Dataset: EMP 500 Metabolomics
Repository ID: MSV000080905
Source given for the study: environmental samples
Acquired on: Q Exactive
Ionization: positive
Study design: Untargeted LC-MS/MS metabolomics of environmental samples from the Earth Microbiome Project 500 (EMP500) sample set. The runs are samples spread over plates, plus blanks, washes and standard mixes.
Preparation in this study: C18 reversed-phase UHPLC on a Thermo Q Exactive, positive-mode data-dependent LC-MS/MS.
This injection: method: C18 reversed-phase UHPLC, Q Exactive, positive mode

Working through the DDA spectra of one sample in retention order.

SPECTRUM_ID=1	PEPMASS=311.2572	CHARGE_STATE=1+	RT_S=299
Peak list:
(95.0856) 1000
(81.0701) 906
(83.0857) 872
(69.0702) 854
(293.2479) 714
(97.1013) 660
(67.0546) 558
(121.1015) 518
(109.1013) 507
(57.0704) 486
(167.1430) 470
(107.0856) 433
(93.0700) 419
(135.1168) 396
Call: Composition C19H35O3+; not identified further. Estimated probability 1.00.
Peaks: 57.0704: C4H9+; 67.0546: C5H7+; 69.0702: C5H9+; 81.0701: C6H9+; 83.0857: C6H11+; 93.0700: C7H9+; 95.0856: C7H11+; 97.1013: C7H13+; 107.0856: C8H11+; 109.1013: C8H13+; 121.1015: C9H13+; 135.1168: C10H15+; 167.1430: C11H19O+; 293.2479: C19H33O2+

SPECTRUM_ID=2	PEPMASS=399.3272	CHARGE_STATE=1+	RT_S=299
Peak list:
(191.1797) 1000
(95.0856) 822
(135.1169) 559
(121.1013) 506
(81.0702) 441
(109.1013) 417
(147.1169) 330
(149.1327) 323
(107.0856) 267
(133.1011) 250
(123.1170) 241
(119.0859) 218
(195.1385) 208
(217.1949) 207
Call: Composition C27H43O2+; not identified further. Estimated probability 0.99.
Peaks: 81.0702: C6H9+; 95.0856: C7H11+; 107.0856: C8H11+; 109.1013: C8H13+; 119.0859: C9H11+; 121.1013: C9H13+; 123.1170: C9H15+; 133.1011: C10H13+; 135.1169: C10H15+; 147.1169: C11H15+; 149.1327: C11H17+; 191.1797: C14H23+; 195.1385: C12H19O2+; 217.1949: C16H25+
Candidates for C27H44O3 [M+H-H2O]+, with the chance of each: 3-Epicabraleahydroxylactone, CC1(C2CCC3(C)C2CCC2C4(C)CCC(O)C(C)(C)C4CCC23C)CCC(=O)O1: 0.19; something else: 0.81

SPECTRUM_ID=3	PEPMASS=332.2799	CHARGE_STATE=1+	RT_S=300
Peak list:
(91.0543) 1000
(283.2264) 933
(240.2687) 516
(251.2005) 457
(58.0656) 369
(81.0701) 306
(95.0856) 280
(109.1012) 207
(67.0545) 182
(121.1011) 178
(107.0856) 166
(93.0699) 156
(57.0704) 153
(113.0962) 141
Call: Composition C18H38NO4+; not identified further. Estimated probability 0.97.
Peaks: 57.0704: C4H9+; 67.0545: C5H7+; 81.0701: C6H9+; 91.0543: C7H7+; 93.0699: C7H9+; 95.0856: C7H11+; 107.0856: C8H11+; 109.1012: C8H13+; 113.0962: C7H13O+; 121.1011: C9H13+; 240.2687: C16H34N+; 251.2005: C16H27O2+; 283.2264: C17H31O3+

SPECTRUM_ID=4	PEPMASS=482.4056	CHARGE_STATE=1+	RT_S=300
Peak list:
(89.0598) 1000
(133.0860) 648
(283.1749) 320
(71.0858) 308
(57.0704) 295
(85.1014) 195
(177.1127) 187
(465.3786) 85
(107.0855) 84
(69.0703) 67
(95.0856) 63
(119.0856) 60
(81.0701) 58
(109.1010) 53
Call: Ion C25H56NO7+, likely [M+NH4]+ of C25H52O7; structure open. Estimated probability 0.97.
Peaks: 57.0704: C4H9+; 69.0703: C5H9+; 71.0858: C5H11+; 81.0701: C6H9+; 85.1014: C6H13+; 95.0856: C7H11+; 107.0855: C8H11+; 109.1010: C8H13+; 119.0856: C9H11+; 283.1749: C12H27O7+; 465.3786: C25H53O7+
Candidates for C25H52O7 [M+NH4]+, with the chance of each: CCCCCCCCCCCCCOCCOCCOCCOCCOCCOCCO: 0.30; CC(C)CCCCCCCCCCOCCOCCOCCOCCOCCOCCO: 0.11; something else: 0.59

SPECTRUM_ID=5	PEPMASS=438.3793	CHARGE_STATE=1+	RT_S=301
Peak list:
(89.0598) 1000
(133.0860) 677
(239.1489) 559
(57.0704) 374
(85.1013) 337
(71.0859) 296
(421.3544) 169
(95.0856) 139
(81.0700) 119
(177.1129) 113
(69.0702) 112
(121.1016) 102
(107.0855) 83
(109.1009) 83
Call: Ion C23H52NO6+, likely [M+NH4]+ of C23H48O6; structure open. Class: Organooxygen compounds. Estimated probability 0.95.
Peaks: 57.0704: C4H9+; 69.0702: C5H9+; 71.0859: C5H11+; 81.0700: C6H9+; 85.1013: C6H13+; 95.0856: C7H11+; 107.0855: C8H11+; 109.1009: C8H13+; 121.1016: C9H13+; 239.1489: C10H23O6+; 421.3544: C23H49O6+
Candidates for C23H48O6 [M+NH4]+, with the chance of each: 2-[2-[2-[2-(2-tridecoxyethoxy)ethoxy]ethoxy]ethoxy]ethanol, CCCCCCCCCCCCCOCCOCCOCCOCCOCCO: 0.30; something else: 0.70

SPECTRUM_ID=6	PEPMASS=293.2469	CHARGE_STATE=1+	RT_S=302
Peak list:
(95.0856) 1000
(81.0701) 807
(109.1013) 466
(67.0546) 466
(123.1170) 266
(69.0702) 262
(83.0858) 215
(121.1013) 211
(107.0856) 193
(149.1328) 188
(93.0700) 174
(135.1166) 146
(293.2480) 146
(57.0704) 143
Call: Composition C19H33O2+; not identified further. Estimated probability 1.00.
Peaks: 57.0704: C4H9+; 67.0546: C5H7+; 69.0702: C5H9+; 81.0701: C6H9+; 83.0858: C6H11+; 93.0700: C7H9+; 95.0856: C7H11+; 107.0856: C8H11+; 109.1013: C8H13+; 121.1013: C9H13+; 123.1170: C9H15+; 135.1166: C10H15+; 149.1328: C11H17+; 293.2480: precursor

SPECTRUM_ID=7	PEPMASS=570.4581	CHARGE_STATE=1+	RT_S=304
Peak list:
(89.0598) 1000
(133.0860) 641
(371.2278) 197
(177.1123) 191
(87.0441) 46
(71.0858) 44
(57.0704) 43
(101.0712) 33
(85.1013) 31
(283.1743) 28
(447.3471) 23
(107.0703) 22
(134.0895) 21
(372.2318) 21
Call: Ion C29H64NO9+, likely [M+NH4]+ of C29H60O9; structure open. Estimated probability 0.96.
Peaks: 57.0704: C4H9+; 71.0858: C5H11+; 87.0441: C4H7O2+; 89.0598: C4H9O2+; 133.0860: C6H13O3+; 177.1123: C8H17O4+; 371.2278: C16H35O9+
Candidates for C29H60O9 [M+NH4]+, with the chance of each: CCCCCCCCCCCC(C)OCCOCCOCCOCCOCCOCCOCCOCCO: 0.26; CCCCCCCCCCCCCOCCOCCOCCOCCOCCOCCOCCOCCO: 0.14; CCCCCCCCCCC(CC)OCCOCCOCCOCCOCCOCCOCCOCCO (in silico): 0.04; CCCCCCC(CCCCCC)OCCOCCOCCOCCOCCOCCOCCOCCO (in silico): 0.03; something else: 0.53

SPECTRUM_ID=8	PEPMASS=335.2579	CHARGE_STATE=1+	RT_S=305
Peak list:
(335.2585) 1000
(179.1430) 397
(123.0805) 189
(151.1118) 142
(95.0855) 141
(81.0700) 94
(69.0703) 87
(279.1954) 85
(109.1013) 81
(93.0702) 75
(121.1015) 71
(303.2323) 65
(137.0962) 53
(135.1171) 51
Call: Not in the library, but it fragments like FA 18:4 offset by +58.0419 = +C3H6O. 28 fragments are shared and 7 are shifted. That gives C21H34O3 ([M+H]+). The scaffold is a hypothesis.
Peaks: 69.0703: C5H9+; 81.0700: C6H9+; 93.0702: C7H9+; 95.0855: C7H11+; 109.1013: C8H13+; 121.1015: C9H13+; 123.0805: C8H11O+; 135.1171: C10H15+; 137.0962: C9H13O+; 151.1118: C10H15O+; 179.1430: C12H19O+; 279.1954: C17H27O3+; 335.2585: precursor

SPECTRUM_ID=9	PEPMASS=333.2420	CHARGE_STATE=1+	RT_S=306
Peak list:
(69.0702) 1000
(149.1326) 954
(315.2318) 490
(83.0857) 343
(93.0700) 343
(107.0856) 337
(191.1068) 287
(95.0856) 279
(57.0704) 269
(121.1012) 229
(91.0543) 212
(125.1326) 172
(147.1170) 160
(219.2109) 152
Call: Ion C21H33O3+, likely [M+H]+ of C21H32O3; structure open. Class: Prenol lipids. Estimated probability 0.82.
Peaks: 57.0704: C4H9+; 69.0702: C5H9+; 83.0857: C6H11+; 91.0543: C7H7+; 93.0700: C7H9+; 95.0856: C7H11+; 107.0856: C8H11+; 121.1012: C9H13+; 125.1326: C9H17+; 147.1170: C11H15+; 149.1326: C11H17+; 191.1068: C12H15O2+; 219.2109: C16H27+; 315.2318: C21H31O2+
Candidates for C21H32O3 [M+H]+, with the chance of each: Demethylincisterol A3, CC(C)C(C)C=CC(C)C1CCC2C3=CC(=O)OC3(O)CCC21C: 0.33; Camphosterol A, CC(C=CC(C)C1CCC2C3=CC(=O)OC3CCC21C)C(C)CO: 0.12; Fusariumin C, CCC(C)C(C)C=CC(C)C1CCC2=C(C(=O)O)C(=O)CCC21C: 0.05; Fusosteride A, CC(C)C(C)C=CC(C)C1CCC2=C(CC(=O)O)C(=O)CCC21C: 0.05; something else: 0.45

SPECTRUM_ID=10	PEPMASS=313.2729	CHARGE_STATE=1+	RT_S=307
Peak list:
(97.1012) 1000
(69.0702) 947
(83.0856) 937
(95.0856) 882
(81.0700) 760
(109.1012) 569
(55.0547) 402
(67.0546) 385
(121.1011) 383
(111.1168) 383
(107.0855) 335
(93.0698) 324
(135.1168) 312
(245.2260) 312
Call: Composition C19H37O3+; not identified further. Class: Fatty Acyls. Estimated probability 1.00.
Peaks: 55.0547: C4H7+; 67.0546: C5H7+; 69.0702: C5H9+; 81.0700: C6H9+; 83.0856: C6H11+; 93.0698: C7H9+; 95.0856: C7H11+; 97.1012: C7H13+; 107.0855: C8H11+; 109.1012: C8H13+; 111.1168: C8H15+; 121.1011: C9H13+; 135.1168: C10H15+; 245.2260: C18H29+

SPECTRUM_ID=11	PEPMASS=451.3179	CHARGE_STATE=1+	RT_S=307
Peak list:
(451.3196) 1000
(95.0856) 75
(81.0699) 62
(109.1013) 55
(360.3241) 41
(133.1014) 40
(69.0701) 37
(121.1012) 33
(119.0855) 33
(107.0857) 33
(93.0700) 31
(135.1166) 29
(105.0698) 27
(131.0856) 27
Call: Composition C30H43O3+; not identified further. Estimated probability 0.99.
Peaks: 69.0701: C5H9+; 81.0699: C6H9+; 93.0700: C7H9+; 95.0856: C7H11+; 105.0698: C8H9+; 107.0857: C8H11+; 109.1013: C8H13+; 119.0855: C9H11+; 121.1012: C9H13+; 131.0856: C10H11+; 133.1014: C10H13+; 135.1166: C10H15+; 451.3196: precursor

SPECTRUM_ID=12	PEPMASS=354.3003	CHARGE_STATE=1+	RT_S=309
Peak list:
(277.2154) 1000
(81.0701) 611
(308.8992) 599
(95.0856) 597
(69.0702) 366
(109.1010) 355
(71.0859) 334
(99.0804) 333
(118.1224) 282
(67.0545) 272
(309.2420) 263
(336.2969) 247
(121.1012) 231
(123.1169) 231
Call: Composition C21H40NO3+; not identified further. Estimated probability 1.00.
Peaks: 67.0545: C5H7+; 69.0702: C5H9+; 71.0859: C5H11+; 81.0701: C6H9+; 95.0856: C7H11+; 99.0804: C6H11O+; 109.1010: C8H13+; 121.1012: C9H13+; 123.1169: C9H15+; 277.2154: C18H29O2+; 309.2420: C19H33O3+

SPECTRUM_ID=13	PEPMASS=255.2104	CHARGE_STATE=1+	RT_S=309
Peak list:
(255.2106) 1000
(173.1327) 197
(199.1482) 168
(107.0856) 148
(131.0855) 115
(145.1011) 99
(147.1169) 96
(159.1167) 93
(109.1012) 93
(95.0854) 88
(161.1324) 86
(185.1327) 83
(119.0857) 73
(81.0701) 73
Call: Composition C19H27+; not identified further. Estimated probability 1.00.
Peaks: 81.0701: C6H9+; 95.0854: C7H11+; 107.0856: C8H11+; 109.1012: C8H13+; 119.0857: C9H11+; 131.0855: C10H11+; 145.1011: C11H13+; 147.1169: C11H15+; 159.1167: C12H15+; 161.1324: C12H17+; 173.1327: C13H17+; 185.1327: C14H17+; 199.1482: C15H19+; 255.2106: precursor

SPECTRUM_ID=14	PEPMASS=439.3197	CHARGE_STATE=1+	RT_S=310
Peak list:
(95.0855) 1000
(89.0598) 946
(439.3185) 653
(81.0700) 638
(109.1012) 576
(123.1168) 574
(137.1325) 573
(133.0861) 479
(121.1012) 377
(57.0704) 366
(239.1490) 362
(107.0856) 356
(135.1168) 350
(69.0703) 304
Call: Composition C29H43O3+; not identified further. Estimated probability 0.99.
Peaks: 57.0704: C4H9+; 69.0703: C5H9+; 81.0700: C6H9+; 95.0855: C7H11+; 107.0856: C8H11+; 109.1012: C8H13+; 121.1012: C9H13+; 123.1168: C9H15+; 135.1168: C10H15+; 137.1325: C10H17+; 439.3185: precursor

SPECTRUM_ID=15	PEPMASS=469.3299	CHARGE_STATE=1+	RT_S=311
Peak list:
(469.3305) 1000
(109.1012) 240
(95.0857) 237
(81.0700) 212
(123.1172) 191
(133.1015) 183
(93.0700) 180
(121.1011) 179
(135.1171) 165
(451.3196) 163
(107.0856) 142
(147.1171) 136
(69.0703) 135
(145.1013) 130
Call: Ion C30H45O4+, likely [M+H]+ of C30H44O4; structure open. Estimated probability 0.80.
Peaks: 69.0703: C5H9+; 81.0700: C6H9+; 93.0700: C7H9+; 95.0857: C7H11+; 107.0856: C8H11+; 109.1012: C8H13+; 121.1011: C9H13+; 123.1172: C9H15+; 133.1015: C10H13+; 135.1171: C10H15+; 145.1013: C11H13+; 147.1171: C11H15+; 451.3196: C30H43O3+; 469.3305: precursor

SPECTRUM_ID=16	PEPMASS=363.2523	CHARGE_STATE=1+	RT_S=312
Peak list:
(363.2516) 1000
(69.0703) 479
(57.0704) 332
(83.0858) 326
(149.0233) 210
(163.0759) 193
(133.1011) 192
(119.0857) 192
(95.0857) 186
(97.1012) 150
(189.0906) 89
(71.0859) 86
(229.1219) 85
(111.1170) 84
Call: Ion C22H35O4+, likely [M+H]+ of C22H34O4; structure open. Estimated probability 0.84.
Peaks: 57.0704: C4H9+; 69.0703: C5H9+; 71.0859: C5H11+; 83.0858: C6H11+; 95.0857: C7H11+; 97.1012: C7H13+; 111.1170: C8H15+; 119.0857: C9H11+; 133.1011: C10H13+; 149.0233: C8H5O3+; 163.0759: C10H11O2+; 189.0906: C12H13O2+; 363.2516: precursor

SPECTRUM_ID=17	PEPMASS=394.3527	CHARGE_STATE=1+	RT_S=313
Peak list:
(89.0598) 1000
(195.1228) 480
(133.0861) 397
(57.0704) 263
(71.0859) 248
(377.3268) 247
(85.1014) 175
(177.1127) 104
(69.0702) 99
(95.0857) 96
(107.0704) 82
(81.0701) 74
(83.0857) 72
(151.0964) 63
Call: Ion C21H48NO5+, likely [M+NH4]+ of C21H44O5; structure open. Estimated probability 0.97.
Peaks: 57.0704: C4H9+; 69.0702: C5H9+; 71.0859: C5H11+; 81.0701: C6H9+; 83.0857: C6H11+; 85.1014: C6H13+; 95.0857: C7H11+; 107.0704: C4H11O3+; 151.0964: C6H15O4+; 195.1228: C8H19O5+; 377.3268: C21H45O5+
Candidates for C21H44O5 [M+NH4]+, with the chance of each: 2-[2-[2-(2-tridecoxyethoxy)ethoxy]ethoxy]ethanol, CCCCCCCCCCCCCOCCOCCOCCOCCO: 0.30; 2-[2-[2-[2-(11-methyldodecoxy)ethoxy]ethoxy]ethoxy]ethanol, CC(C)CCCCCCCCCCOCCOCCOCCOCCO: 0.05; something else: 0.65

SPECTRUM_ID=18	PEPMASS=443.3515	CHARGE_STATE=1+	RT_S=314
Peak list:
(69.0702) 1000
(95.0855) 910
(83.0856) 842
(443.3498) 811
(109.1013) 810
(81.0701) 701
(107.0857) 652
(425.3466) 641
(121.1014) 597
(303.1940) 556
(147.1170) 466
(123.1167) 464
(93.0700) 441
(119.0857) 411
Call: Ion C29H47O3+, likely [M+H]+ of C29H46O3; structure open. Estimated probability 0.80.
Peaks: 69.0702: C5H9+; 81.0701: C6H9+; 83.0856: C6H11+; 93.0700: C7H9+; 95.0855: C7H11+; 107.0857: C8H11+; 109.1013: C8H13+; 119.0857: C9H11+; 121.1014: C9H13+; 123.1167: C9H15+; 147.1170: C11H15+; 303.1940: C19H27O3+; 443.3498: precursor

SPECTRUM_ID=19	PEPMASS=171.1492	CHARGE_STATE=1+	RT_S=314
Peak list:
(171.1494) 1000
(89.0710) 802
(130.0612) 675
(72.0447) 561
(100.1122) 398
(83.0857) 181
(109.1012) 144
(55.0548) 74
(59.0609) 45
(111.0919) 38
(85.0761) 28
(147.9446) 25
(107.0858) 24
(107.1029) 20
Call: Ion C9H19N2O+, likely [M+H]+ of C9H18N2O; structure open. Estimated probability 0.93.
Peaks: 55.0548: C4H7+; 59.0609: C2H7N2+; 72.0447: C3H6NO+; 83.0857: C6H11+; 89.0710: C3H9N2O+; 100.1122: C6H14N+; 109.1012: C8H13+; 111.0919: C6H11N2+; 171.1494: precursor

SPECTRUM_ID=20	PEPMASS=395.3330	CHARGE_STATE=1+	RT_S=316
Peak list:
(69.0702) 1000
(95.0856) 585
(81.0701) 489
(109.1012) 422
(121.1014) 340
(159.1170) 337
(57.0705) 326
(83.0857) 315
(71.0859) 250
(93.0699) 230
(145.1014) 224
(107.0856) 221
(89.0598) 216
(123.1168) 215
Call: Composition C28H43O+; not identified further. Estimated probability 1.00.
Peaks: 57.0705: C4H9+; 69.0702: C5H9+; 71.0859: C5H11+; 81.0701: C6H9+; 83.0857: C6H11+; 93.0699: C7H9+; 95.0856: C7H11+; 107.0856: C8H11+; 109.1012: C8H13+; 121.1014: C9H13+; 123.1168: C9H15+; 145.1014: C11H13+; 159.1170: C12H15+
Candidates, with the chance of each: Cerevisterol, CC(C)C(C)C=CC(C)C1CCC2C3=CC(O)C4(O)CC(O)CCC4(C)C3CCC21C as [M+H-2H2O]+: 0.11; CC(C)=C(C)C=CC(C)C1CCC2C3=CC=C4CC(O)CCC4(C)C3CCC21C as [M+H]+: 0.10; CC(C)=C(C)C=CC(C)C1CCC2C3=CC=C4CCCC(O)C4(C)C3CCC21C as [M+H]+: 0.08; something else: 0.71

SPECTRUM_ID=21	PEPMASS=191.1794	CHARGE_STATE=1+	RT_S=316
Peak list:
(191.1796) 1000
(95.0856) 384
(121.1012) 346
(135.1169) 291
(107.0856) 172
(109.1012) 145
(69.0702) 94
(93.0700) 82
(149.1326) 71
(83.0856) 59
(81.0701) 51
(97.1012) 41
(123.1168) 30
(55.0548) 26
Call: Composition C14H23+; not identified further. Estimated probability 1.00.
Peaks: 55.0548: C4H7+; 69.0702: C5H9+; 81.0701: C6H9+; 83.0856: C6H11+; 93.0700: C7H9+; 95.0856: C7H11+; 97.1012: C7H13+; 107.0856: C8H11+; 109.1012: C8H13+; 121.1012: C9H13+; 123.1168: C9H15+; 135.1169: C10H15+; 149.1326: C11H17+; 191.1796: precursor

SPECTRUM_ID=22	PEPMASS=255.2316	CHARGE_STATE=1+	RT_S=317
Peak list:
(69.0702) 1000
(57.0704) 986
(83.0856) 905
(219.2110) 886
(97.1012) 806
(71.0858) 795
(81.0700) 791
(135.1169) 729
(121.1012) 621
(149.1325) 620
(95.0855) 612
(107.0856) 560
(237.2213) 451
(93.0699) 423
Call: Composition C16H31O2+; not identified further. Estimated probability 1.00.
Peaks: 57.0704: C4H9+; 69.0702: C5H9+; 71.0858: C5H11+; 81.0700: C6H9+; 83.0856: C6H11+; 93.0699: C7H9+; 95.0855: C7H11+; 97.1012: C7H13+; 107.0856: C8H11+; 121.1012: C9H13+; 135.1169: C10H15+; 219.2110: C16H27+; 237.2213: C16H29O+

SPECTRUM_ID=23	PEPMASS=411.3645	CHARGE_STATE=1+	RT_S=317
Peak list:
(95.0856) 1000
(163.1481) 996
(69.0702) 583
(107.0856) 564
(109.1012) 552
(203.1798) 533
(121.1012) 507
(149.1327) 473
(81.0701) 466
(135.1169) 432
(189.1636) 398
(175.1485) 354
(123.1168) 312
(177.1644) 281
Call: Composition C29H47O+; not identified further. Estimated probability 1.00.
Peaks: 69.0702: C5H9+; 81.0701: C6H9+; 95.0856: C7H11+; 107.0856: C8H11+; 109.1012: C8H13+; 121.1012: C9H13+; 123.1168: C9H15+; 135.1169: C10H15+; 149.1327: C11H17+; 163.1481: C12H19+; 175.1485: C13H19+; 177.1644: C13H21+; 189.1636: C14H21+; 203.1798: C15H23+

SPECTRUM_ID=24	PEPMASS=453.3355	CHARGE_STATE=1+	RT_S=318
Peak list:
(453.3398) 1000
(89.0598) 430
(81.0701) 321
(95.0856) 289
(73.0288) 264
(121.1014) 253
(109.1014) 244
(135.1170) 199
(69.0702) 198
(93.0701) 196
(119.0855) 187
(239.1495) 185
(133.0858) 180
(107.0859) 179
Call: Composition C30H45O3+; not identified further. Estimated probability 1.00.
Peaks: 69.0702: C5H9+; 73.0288: C3H5O2+; 81.0701: C6H9+; 93.0701: C7H9+; 95.0856: C7H11+; 107.0859: C8H11+; 109.1014: C8H13+; 119.0855: C9H11+; 121.1014: C9H13+; 135.1170: C10H15+; 453.3398: precursor

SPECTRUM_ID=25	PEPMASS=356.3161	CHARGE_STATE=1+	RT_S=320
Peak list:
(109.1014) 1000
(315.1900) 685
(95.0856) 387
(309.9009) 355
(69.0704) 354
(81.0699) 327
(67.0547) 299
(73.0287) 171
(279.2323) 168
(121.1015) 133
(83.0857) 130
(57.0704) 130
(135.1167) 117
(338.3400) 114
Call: Composition C21H42NO3+; not identified further. Estimated probability 1.00.
Peaks: 57.0704: C4H9+; 67.0547: C5H7+; 69.0704: C5H9+; 73.0287: C3H5O2+; 81.0699: C6H9+; 83.0857: C6H11+; 95.0856: C7H11+; 109.1014: C8H13+; 121.1015: C9H13+; 135.1167: C10H15+; 279.2323: C18H31O2+

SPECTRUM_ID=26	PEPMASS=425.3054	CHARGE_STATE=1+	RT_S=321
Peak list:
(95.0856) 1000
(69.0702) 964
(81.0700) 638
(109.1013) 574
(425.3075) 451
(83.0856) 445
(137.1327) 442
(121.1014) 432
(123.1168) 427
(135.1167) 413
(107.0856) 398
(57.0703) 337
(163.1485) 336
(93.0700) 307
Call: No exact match. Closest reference: Ergosterol peroxide, CC(C)C(C)C=CC(C)C1CCC2C1(C)CCC1C23C=CC2(CC(O)CCC12C)OO3 ([M+H]+ 429.3363), shifted by -4.0313 (-H4). (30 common, 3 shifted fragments) That gives C28H40O3 ([M+H]+). Suggests four fewer hydrogens (two more double bonds or rings). The formula is firmer than the structure.
Peaks: 57.0703: C4H9+; 69.0702: C5H9+; 81.0700: C6H9+; 83.0856: C6H11+; 93.0700: C7H9+; 95.0856: C7H11+; 107.0856: C8H11+; 109.1013: C8H13+; 121.1014: C9H13+; 123.1168: C9H15+; 135.1167: C10H15+; 137.1327: C10H17+; 163.1485: C12H19+; 425.3075: precursor

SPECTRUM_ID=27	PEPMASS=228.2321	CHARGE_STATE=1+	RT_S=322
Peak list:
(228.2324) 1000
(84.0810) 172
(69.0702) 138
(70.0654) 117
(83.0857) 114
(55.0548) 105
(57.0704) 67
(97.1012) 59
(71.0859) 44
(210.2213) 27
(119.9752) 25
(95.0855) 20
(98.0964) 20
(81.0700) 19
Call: Composition C14H30NO+; not identified further. Estimated probability 1.00.
Peaks: 55.0548: C4H7+; 57.0704: C4H9+; 69.0702: C5H9+; 70.0654: C4H8N+; 71.0859: C5H11+; 81.0700: C6H9+; 83.0857: C6H11+; 84.0810: C5H10N+; 95.0855: C7H11+; 97.1012: C7H13+; 98.0964: C6H12N+; 210.2213: C14H28N+; 228.2324: precursor

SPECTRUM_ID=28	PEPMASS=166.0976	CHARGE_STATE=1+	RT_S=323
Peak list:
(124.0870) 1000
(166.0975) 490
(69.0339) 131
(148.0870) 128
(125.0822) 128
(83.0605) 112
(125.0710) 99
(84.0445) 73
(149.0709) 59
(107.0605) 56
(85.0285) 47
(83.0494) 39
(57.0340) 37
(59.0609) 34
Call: Ion C8H12N3O+, likely [M+H]+ of C8H11N3O; structure open. Estimated probability 0.86.
Peaks: 69.0339: C4H5O+; 83.0605: C4H7N2+; 84.0445: C4H6NO+; 107.0605: C6H7N2+; 124.0870: C6H10N3+; 125.0710: C6H9N2O+; 148.0870: C8H10N3+; 149.0709: C8H9N2O+; 166.0975: precursor
Candidates for C8H11N3O [M+H]+, with the chance of each: N-(2,5-dimethylpyrimidin-4-yl)acetamide, CC(=O)Nc1nc(C)ncc1C (in silico): 0.09; CC(=O)Nc1cnc(C)nc1C (in silico): 0.04; CC(=O)Nc1nc(C)cnc1C (in silico): 0.04; something else: 0.83

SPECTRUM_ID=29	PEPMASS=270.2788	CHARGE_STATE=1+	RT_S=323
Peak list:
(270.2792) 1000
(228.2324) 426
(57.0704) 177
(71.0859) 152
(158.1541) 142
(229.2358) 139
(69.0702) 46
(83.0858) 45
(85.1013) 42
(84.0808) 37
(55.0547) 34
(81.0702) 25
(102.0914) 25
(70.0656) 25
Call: Ion C17H36NO+, likely [M+H]+ of C17H35NO; structure open. Estimated probability 0.97.
Peaks: 55.0547: C4H7+; 57.0704: C4H9+; 69.0702: C5H9+; 70.0656: C4H8N+; 71.0859: C5H11+; 81.0702: C6H9+; 83.0858: C6H11+; 84.0808: C5H10N+; 85.1013: C6H13+; 102.0914: C5H12NO+; 158.1541: C9H20NO+; 228.2324: C14H30NO+; 270.2792: precursor

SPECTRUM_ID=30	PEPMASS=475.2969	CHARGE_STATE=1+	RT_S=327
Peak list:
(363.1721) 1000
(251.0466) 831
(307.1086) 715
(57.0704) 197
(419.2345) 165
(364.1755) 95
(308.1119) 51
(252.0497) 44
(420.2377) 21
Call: Ion C28H44O4P+, likely [M+H]+ of C28H43O4P; structure open. Estimated probability 0.90.
Peaks: 57.0704: C4H9+; 251.0466: C12H12O4P+; 307.1086: C16H20O4P+; 363.1721: C20H28O4P+; 419.2345: C24H36O4P+
Candidates for C28H43O4P [M+H]+, with the chance of each: bis(2,4-ditert-butylphenyl) hydrogen phosphate, CC(C)(C)c1ccc(OP(=O)(O)Oc2ccc(C(C)(C)C)cc2C(C)(C)C)c(C(C)(C)C)c1: 0.30; bis(2,6-ditert-butylphenyl) hydrogen phosphate, CC(C)(C)c1cccc(C(C)(C)C)c1OP(=O)(O)Oc1c(C(C)(C)C)cccc1C(C)(C)C: 0.07; CC(C)(C)CC(C)(C)c1ccc(OP(=O)(O)Oc2ccc(C(C)(C)CC(C)(C)C)cc2)cc1: 0.04; bis(3,5-ditert-butylphenyl) hydrogen phosphate, CC(C)(C)c1cc(OP(=O)(O)Oc2cc(C(C)(C)C)cc(C(C)(C)C)c2)cc(C(C)(C)C)c1: 0.03; something else: 0.56

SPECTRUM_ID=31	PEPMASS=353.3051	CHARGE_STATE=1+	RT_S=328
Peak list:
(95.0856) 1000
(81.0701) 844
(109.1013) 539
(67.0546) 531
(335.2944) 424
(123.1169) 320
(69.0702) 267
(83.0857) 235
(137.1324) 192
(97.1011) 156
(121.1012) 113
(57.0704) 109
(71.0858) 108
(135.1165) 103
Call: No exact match. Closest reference: FA 18:2;O ([M+H]+ 297.2424), shifted by +56.0626 (+C4H8). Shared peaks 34, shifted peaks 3. That gives C22H40O3 ([M+H]+). Most simply C4H8 more (longer chain), position undetermined. The scaffold is a hypothesis.
Peaks: 57.0704: C4H9+; 67.0546: C5H7+; 69.0702: C5H9+; 71.0858: C5H11+; 81.0701: C6H9+; 83.0857: C6H11+; 95.0856: C7H11+; 97.1011: C7H13+; 109.1013: C8H13+; 121.1012: C9H13+; 123.1169: C9H15+; 135.1165: C10H15+; 137.1324: C10H17+; 335.2944: C22H39O2+

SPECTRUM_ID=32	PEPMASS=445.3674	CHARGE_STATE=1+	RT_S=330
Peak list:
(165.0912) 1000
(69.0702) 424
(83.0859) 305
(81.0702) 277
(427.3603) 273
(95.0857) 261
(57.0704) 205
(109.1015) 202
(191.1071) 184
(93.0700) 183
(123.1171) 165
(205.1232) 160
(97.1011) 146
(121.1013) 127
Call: Composition C29H49O3+; not identified further. Class: Prenol lipids. Estimated probability 1.00.
Peaks: 57.0704: C4H9+; 69.0702: C5H9+; 81.0702: C6H9+; 83.0859: C6H11+; 93.0700: C7H9+; 95.0857: C7H11+; 97.1011: C7H13+; 109.1015: C8H13+; 121.1013: C9H13+; 123.1171: C9H15+; 165.0912: C10H13O2+; 191.1071: C12H15O2+; 205.1232: C13H17O2+

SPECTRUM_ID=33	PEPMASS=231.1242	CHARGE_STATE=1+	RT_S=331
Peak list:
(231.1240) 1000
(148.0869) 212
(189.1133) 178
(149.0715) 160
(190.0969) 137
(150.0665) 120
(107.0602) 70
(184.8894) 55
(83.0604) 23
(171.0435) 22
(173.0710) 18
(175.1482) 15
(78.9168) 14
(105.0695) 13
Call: Composition C12H15N4O+; not identified further. Estimated probability 1.00.
Peaks: 83.0604: C4H7N2+; 105.0695: C8H9+; 107.0602: C6H7N2+; 148.0869: C8H10N3+; 149.0715: C8H9N2O+; 150.0665: C7H8N3O+; 171.0435: C9H5N3O+•; 173.0710: C10H9N2O+; 189.1133: C10H13N4+; 190.0969: C10H12N3O+; 231.1240: precursor
